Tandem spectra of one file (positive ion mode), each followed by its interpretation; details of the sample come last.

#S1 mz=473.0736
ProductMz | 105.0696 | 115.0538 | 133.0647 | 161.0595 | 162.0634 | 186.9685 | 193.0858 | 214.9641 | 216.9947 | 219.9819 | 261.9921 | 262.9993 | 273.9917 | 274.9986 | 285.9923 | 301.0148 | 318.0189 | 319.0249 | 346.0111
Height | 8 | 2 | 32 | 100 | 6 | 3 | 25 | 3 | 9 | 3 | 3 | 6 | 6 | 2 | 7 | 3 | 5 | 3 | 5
No annotation. Retention 5.3 min.

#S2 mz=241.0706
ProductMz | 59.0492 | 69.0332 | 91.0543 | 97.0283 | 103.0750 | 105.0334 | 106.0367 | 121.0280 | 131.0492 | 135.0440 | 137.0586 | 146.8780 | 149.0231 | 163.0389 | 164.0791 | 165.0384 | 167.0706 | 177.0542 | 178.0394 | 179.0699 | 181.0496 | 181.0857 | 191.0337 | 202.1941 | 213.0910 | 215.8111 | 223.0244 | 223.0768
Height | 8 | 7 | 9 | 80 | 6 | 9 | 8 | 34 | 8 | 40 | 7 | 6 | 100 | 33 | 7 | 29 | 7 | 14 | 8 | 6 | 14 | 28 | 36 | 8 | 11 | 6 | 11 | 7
Likely formula C11H12O6 ([M+H]+, ion C11H13O6+). Retention 5.7 min.
Assigned peaks: 191.0337 C10H7O4+; 181.0496 C9H9O4+; 179.0699 C10H11O3+; 177.0542 C10H9O3+; 167.0706 C9H11O3+; 165.0384 C5H9O6+; 163.0389 C9H7O3+; 149.0231 C8H5O3+; 137.0586 C8H9O2+; 135.0440 C8H7O2+; 131.0492 C9H7O+; 121.0280 C7H5O2+; 105.0334 C7H5O+; 97.0283 C5H5O2+; 91.0543 C7H7+; 69.0332 C4H5O+; 59.0492 C3H7O+

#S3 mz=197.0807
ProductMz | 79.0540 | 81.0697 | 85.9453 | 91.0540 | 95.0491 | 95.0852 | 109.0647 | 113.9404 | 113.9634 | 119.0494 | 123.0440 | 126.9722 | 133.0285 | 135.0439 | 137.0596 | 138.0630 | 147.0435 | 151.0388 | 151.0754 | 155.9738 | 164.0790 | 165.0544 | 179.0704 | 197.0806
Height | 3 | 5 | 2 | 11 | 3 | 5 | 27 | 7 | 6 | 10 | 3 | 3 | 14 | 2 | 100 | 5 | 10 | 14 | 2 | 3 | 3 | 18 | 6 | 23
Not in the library, but it fragments like 1-(2,4-dihydroxy-5-methylphenyl)-2-(4-methylphenoxy)ethanone (Cc1ccc(OCC(=O)c2cc(C)c(O)cc2O)cc1) offset by -76.0313 = -C6H4. Likely C10H12O4, observed as [M+H]+. The scaffold is a hypothesis. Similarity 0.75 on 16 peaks. Retention 5.4 min.
Assigned peaks: 197.0806 C10H13O4+ (precursor); 179.0704 C10H11O3+; 165.0544 C9H9O3+; 151.0754 C9H11O2+; 151.0388 C8H7O3+; 147.0435 C9H7O2+; 137.0596 C8H9O2+; 123.0440 C7H7O2+; 119.0494 C8H7O+; 109.0647 C7H9O+; 95.0491 C6H7O+; 91.0540 C7H7+; 81.0697 C6H9+; 79.0540 C6H7+

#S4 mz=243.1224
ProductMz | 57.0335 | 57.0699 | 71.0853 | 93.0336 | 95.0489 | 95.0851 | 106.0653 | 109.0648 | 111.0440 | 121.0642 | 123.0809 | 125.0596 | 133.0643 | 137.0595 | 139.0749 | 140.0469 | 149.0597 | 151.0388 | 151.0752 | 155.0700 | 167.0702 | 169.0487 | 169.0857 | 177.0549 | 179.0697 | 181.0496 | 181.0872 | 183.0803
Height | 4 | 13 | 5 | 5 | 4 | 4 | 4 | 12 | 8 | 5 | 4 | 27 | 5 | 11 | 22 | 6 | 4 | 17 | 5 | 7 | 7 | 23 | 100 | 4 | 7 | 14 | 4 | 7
Likely formula C12H18O5 ([M+H]+, ion C12H19O5+). Retention 5.5 min.
Assigned peaks: 181.0496 C9H9O4+; 179.0697 C10H11O3+; 169.0857 C9H13O3+; 169.0487 C8H9O4+; 167.0702 C9H11O3+; 155.0700 C8H11O3+; 151.0752 C9H11O2+; 139.0749 C8H11O2+; 137.0595 C8H9O2+; 133.0643 C9H9O+; 125.0596 C7H9O2+; 123.0809 C8H11O+; 121.0642 C8H9O+; 111.0440 C6H7O2+; 109.0648 C7H9O+; 95.0851 C7H11+; 93.0336 C6H5O+; 71.0853 C5H11+; 57.0699 C4H9+; 57.0335 C3H5O+

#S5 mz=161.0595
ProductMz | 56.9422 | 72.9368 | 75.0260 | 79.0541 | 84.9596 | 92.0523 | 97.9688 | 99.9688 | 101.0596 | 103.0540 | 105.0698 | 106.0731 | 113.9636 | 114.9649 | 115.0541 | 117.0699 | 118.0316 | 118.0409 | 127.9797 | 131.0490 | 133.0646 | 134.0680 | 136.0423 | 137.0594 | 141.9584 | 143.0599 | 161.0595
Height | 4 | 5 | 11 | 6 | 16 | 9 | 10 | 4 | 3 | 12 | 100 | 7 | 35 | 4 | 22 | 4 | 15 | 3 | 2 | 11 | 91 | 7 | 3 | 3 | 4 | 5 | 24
Composition C10H9O2+; not identified further. Retention 5.2 min.
Assigned peaks: 161.0595 C10H9O2+ (precursor); 133.0646 C9H9O+; 131.0490 C9H7O+; 115.0541 C9H7+; 105.0698 C8H9+; 103.0540 C8H7+; 79.0541 C6H7+

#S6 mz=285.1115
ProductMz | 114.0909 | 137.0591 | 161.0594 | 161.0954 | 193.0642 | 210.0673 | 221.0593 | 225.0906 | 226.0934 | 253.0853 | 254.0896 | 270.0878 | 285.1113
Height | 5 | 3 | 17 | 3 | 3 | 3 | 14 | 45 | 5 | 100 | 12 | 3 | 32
Composition C17H17O4+; not identified further. Retention 5.5 min.
Assigned peaks: 285.1113 C17H17O4+ (precursor); 253.0853 C16H13O3+; 225.0906 C15H13O2+; 221.0593 C15H9O2+; 161.0594 C10H9O2+

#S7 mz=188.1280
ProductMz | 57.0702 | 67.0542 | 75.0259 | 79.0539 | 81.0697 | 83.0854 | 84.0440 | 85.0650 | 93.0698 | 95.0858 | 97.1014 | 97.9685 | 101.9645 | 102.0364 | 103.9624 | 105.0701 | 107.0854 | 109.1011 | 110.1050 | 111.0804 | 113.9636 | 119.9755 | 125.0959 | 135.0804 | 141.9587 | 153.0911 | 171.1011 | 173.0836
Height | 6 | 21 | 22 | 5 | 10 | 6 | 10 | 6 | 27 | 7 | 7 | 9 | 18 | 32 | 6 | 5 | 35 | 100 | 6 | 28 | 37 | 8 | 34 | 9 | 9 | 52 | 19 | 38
Composition C9H18NO3+; not identified further. Retention 5.9 min.
Assigned peaks: 171.1011 C9H15O3+; 153.0911 C9H13O2+; 135.0804 C9H11O+; 125.0959 C8H13O+; 111.0804 C7H11O+; 109.1011 C8H13+; 107.0854 C8H11+; 105.0701 C8H9+; 97.1014 C7H13+; 95.0858 C7H11+; 93.0698 C7H9+; 85.0650 C5H9O+; 84.0440 C4H6NO+; 83.0854 C6H11+; 81.0697 C6H9+; 79.0539 C6H7+; 67.0542 C5H7+; 57.0702 C4H9+

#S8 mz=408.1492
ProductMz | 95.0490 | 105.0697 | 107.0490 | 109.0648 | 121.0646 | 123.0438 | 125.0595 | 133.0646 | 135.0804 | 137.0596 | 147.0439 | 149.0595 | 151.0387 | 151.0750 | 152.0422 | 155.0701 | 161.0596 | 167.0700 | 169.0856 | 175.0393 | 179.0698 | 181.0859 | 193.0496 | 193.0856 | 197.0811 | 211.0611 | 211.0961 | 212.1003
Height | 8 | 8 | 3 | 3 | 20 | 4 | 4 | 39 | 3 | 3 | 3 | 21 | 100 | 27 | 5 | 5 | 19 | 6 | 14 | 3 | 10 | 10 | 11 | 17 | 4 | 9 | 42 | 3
Likely formula C16H22O11 ([M+NH4]+, ion C16H26NO11+). Retention 5.7 min.
Structure candidates for C16H22O11 [M+NH4]+, most likely first: Secologanoside 7-methyl ester, C=CC1C(OC2OC(CO)C(O)C(O)C2O)OC=C(C(=O)O)C1CC(=O)O (14%); other (86%)
Assigned peaks: 211.0961 C11H15O4+; 193.0856 C11H13O3+; 193.0496 C10H9O4+; 181.0859 C10H13O3+; 179.0698 C10H11O3+; 169.0856 C9H13O3+; 167.0700 C9H11O3+; 161.0596 C10H9O2+; 155.0701 C8H11O3+; 151.0750 C9H11O2+; 151.0387 C8H7O3+; 149.0595 C9H9O2+; 133.0646 C9H9O+; 123.0438 C7H7O2+; 121.0646 C8H9O+; 105.0697 C8H9+; 95.0490 C6H7O+

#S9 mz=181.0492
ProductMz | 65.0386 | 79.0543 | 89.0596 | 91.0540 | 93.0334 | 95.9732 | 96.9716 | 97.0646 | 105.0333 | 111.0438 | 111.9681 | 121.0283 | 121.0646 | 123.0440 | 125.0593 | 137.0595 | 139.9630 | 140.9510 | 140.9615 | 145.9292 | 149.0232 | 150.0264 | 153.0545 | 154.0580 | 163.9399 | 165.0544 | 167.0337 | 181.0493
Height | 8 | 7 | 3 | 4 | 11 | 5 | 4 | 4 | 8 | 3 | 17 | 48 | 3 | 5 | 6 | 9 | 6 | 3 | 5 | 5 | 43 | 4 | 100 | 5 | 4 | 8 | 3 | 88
Composition C9H9O4+; not identified further. Retention 5.8 min.
Assigned peaks: 181.0493 C9H9O4+ (precursor); 153.0545 C8H9O3+; 149.0232 C8H5O3+; 137.0595 C8H9O2+; 125.0593 C7H9O2+; 123.0440 C7H7O2+; 121.0283 C7H5O2+; 105.0333 C7H5O+; 97.0646 C6H9O+; 93.0334 C6H5O+; 79.0543 C6H7+; 65.0386 C5H5+

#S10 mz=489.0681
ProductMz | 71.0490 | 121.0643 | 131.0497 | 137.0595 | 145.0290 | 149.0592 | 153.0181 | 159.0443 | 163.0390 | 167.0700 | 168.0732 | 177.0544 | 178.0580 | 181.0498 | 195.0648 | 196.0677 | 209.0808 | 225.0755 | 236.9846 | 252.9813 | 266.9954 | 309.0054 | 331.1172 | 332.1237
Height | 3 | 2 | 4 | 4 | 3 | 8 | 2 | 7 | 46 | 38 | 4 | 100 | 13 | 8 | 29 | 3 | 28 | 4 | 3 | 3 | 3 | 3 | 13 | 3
No annotation. Retention 5.7 min.

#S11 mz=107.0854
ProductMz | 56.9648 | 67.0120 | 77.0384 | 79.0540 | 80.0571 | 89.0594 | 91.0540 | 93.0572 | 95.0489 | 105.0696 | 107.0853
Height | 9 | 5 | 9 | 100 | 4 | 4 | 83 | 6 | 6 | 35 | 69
Composition C8H11+; not identified further. May be an in-source fragment. Retention 5.6 min.
Assigned peaks: 107.0853 C8H11+ (precursor); 91.0540 C7H7+; 79.0540 C6H7+; 77.0384 C6H5+

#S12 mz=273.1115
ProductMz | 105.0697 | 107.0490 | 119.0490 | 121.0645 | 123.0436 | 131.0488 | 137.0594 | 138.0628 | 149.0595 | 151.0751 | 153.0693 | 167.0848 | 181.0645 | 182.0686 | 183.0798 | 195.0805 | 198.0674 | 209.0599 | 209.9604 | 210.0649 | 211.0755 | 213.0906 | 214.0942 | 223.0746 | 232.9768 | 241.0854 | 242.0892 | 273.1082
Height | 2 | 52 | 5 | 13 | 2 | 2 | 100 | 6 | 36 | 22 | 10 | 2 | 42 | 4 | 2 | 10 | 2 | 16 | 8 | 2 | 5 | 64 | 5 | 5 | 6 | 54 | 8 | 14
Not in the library, but it fragments like Rhapontigenin (COc1ccc(C=Cc2cc(O)cc(O)c2)cc1O) offset by +14.0157 = +CH2. So [M+H]+ of C16H16O4. The formula is firmer than the structure. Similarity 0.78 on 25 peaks. Retention 5.6 min.
Assigned peaks: 241.0854 C15H13O3+; 223.0746 C15H11O2+; 213.0906 C14H13O2+; 211.0755 C14H11O2+; 209.0599 C14H9O2+; 195.0805 C14H11O+; 181.0645 C13H9O+; 167.0848 C13H11+; 153.0693 C12H9+; 151.0751 C9H11O2+; 149.0595 C9H9O2+; 137.0594 C8H9O2+; 131.0488 C9H7O+; 123.0436 C7H7O2+; 121.0645 C8H9O+; 107.0490 C7H7O+; 105.0697 C8H9+

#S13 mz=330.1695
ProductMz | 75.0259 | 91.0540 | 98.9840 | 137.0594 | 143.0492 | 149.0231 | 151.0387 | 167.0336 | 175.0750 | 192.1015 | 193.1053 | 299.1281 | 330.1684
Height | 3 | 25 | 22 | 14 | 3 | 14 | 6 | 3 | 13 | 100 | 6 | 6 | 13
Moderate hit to Reticuline, COc1ccc(CC2c3cc(O)c(OC)cc3CCN2C)cc1O; C19H23NO4 as [M+H]+. The formula is firmer than the structure. Class: Organoheterocyclic compounds / Isoquinolines and derivatives. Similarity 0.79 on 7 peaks. Retention 5.7 min.
Assigned peaks: 330.1684 C19H24NO4+ (precursor); 299.1281 C18H19O4+; 192.1015 C11H14NO2+; 175.0750 C11H11O2+; 143.0492 C10H7O+; 137.0594 C8H9O2+

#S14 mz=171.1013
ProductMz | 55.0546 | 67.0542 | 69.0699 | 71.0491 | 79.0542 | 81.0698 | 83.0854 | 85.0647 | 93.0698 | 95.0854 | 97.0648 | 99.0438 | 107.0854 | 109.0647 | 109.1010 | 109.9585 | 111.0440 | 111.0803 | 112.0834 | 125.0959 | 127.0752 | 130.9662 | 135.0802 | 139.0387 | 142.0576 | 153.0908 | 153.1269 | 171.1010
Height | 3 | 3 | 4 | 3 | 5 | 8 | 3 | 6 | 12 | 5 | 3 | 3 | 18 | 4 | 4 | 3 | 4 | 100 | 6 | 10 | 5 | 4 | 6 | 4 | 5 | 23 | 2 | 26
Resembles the [M+H]+ spectrum of 6-[(2Z)-pent-2-en-1-yl]oxan-2-one (CCC=CCC1CCCC(=O)O1, m/z 169.1223); the precursor differs by +O -CH2. That gives C9H14O3 ([M+H]+). The link is tentative. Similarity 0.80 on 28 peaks. Retention 5.7 min.
Assigned peaks: 171.1010 C9H15O3+ (precursor); 153.0908 C9H13O2+; 135.0802 C9H11O+; 127.0752 C7H11O2+; 125.0959 C8H13O+; 111.0803 C7H11O+; 111.0440 C6H7O2+; 109.1010 C8H13+; 109.0647 C7H9O+; 107.0854 C8H11+; 99.0438 C5H7O2+; 97.0648 C6H9O+; 95.0854 C7H11+; 93.0698 C7H9+; 85.0647 C5H9O+; 83.0854 C6H11+; 81.0698 C6H9+; 79.0542 C6H7+; 71.0491 C4H7O+; 69.0699 C5H9+; 67.0542 C5H7+; 55.0546 C4H7+

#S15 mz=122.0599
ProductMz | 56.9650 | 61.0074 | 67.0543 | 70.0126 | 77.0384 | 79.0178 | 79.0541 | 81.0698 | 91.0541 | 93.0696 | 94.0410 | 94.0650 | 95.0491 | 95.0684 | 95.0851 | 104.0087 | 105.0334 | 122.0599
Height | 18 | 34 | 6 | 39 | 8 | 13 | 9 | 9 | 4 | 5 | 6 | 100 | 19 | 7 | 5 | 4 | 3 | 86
Composition C7H8NO+; not identified further. Retention 5.8 min.
Structure candidates for C7H7NO [M+H]+, most likely first: 4-Aminobenzaldehyde, Nc1ccc(C=O)cc1 (20%); Formanilide, O=CNc1ccccc1 (3%); other (77%)
Assigned peaks: 122.0599 C7H8NO+ (precursor); 95.0491 C6H7O+; 94.0650 C6H8N+; 79.0541 C6H7+; 79.0178 C5H3O+; 77.0384 C6H5+; 67.0543 C5H7+

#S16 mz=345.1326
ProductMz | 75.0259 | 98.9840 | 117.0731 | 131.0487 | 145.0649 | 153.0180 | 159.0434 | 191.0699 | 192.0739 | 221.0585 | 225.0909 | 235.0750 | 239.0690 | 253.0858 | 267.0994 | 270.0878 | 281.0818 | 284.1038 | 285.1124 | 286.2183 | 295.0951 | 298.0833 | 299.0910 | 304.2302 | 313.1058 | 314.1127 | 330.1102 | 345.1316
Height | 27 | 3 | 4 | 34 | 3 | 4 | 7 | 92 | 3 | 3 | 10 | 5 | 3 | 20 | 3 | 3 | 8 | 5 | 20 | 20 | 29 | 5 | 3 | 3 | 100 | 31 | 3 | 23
Tentative composition C19H21O6+. Retention 5.6 min.
Assigned peaks: 345.1316 C19H21O6+ (precursor); 313.1058 C18H17O5+; 295.0951 C18H15O4+; 285.1124 C17H17O4+; 253.0858 C16H13O3+; 235.0750 C16H11O2+; 225.0909 C15H13O2+; 191.0699 C11H11O3+; 159.0434 C10H7O2+; 131.0487 C9H7O+

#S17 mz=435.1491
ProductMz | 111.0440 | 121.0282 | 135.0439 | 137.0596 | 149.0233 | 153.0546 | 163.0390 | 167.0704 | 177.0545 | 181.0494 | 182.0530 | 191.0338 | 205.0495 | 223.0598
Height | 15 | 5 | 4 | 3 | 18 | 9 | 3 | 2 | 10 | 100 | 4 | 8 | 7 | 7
Likely formula C18H26O12 ([M+H]+, ion C18H27O12+). Class: Prenol lipids. Retention 5.9 min.
Structure candidates for C18H26O12 [M+H]+, most likely first: COC(=O)CC1C(C(=O)OC)=COC(OC2OC(CO)C(O)C(O)C2O)C1=CCO (24%); other (76%)
Assigned peaks: 223.0598 C11H11O5+; 205.0495 C11H9O4+; 191.0338 C10H7O4+; 181.0494 C9H9O4+; 177.0545 C10H9O3+; 153.0546 C8H9O3+; 149.0233 C8H5O3+; 121.0282 C7H5O2+; 111.0440 C6H7O2+

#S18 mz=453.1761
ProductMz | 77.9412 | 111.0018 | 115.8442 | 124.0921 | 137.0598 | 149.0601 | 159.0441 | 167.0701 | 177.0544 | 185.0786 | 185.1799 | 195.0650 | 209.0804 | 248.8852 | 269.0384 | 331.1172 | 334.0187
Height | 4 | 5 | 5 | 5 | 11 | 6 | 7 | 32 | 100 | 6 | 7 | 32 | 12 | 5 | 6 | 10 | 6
Composition C22H29O10+; not identified further. Retention 5.4 min.
Assigned peaks: 331.1172 C18H19O6+; 209.0804 C11H13O4+; 195.0650 C10H11O4+; 177.0544 C10H9O3+; 167.0701 C9H11O3+; 159.0441 C10H7O2+; 149.0601 C9H9O2+; 137.0598 C8H9O2+

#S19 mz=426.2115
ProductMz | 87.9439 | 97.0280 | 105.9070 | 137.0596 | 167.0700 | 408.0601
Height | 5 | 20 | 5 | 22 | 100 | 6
Composition C21H32NO8+; not identified further. Retention 5.7 min.
Assigned peaks: 167.0700 C9H11O3+; 137.0596 C8H9O2+; 97.0280 C5H5O2+

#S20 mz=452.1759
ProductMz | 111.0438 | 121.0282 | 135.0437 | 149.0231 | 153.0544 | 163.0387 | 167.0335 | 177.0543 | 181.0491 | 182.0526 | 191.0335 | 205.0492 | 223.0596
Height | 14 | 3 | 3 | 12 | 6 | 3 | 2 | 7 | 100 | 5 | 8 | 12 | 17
Likely formula C18H26O12 ([M+NH4]+, ion C18H30NO12+). Class: Prenol lipids. Retention 5.8 min.
Structure candidates for C18H26O12 [M+NH4]+, most likely first: COC(=O)CC1C(C(=O)OC)=COC(OC2OC(CO)C(O)C(O)C2O)C1=CCO (35%); other (65%)
Assigned peaks: 223.0596 C11H11O5+; 205.0492 C11H9O4+; 191.0335 C10H7O4+; 181.0491 C9H9O4+; 177.0543 C10H9O3+; 153.0544 C8H9O3+; 149.0231 C8H5O3+; 111.0438 C6H7O2+

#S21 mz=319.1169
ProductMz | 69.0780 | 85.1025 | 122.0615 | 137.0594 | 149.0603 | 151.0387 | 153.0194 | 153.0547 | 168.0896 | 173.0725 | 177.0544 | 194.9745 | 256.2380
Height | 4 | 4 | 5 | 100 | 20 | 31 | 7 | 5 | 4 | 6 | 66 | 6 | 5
Likely formula C17H18O6 ([M+H]+, ion C17H19O6+). Retention 5.9 min.
Assigned peaks: 177.0544 C10H9O3+; 153.0547 C8H9O3+; 151.0387 C8H7O3+; 149.0603 C9H9O2+; 137.0594 C8H9O2+

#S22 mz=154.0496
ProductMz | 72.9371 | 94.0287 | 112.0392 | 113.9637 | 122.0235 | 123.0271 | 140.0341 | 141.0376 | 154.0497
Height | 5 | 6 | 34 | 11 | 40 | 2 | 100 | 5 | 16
Likely formula C7H7NO3 ([M+H]+, ion C7H8NO3+). Retention 5.4 min.
Assigned peaks: 154.0497 C7H8NO3+ (precursor); 140.0341 C6H6NO3+; 122.0235 C6H4NO2+; 112.0392 C5H6NO2+; 94.0287 C5H4NO+

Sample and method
The study covers: Bacteria, Fungi
MS platform: Q Exactive Plus
Study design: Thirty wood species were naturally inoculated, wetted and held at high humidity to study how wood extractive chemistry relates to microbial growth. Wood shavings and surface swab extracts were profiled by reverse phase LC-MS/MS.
Extract: 50% methanol soak
Material: wood shavings extract
Method: reverse phase LC-MS/MS, Q Exactive Plus
Title: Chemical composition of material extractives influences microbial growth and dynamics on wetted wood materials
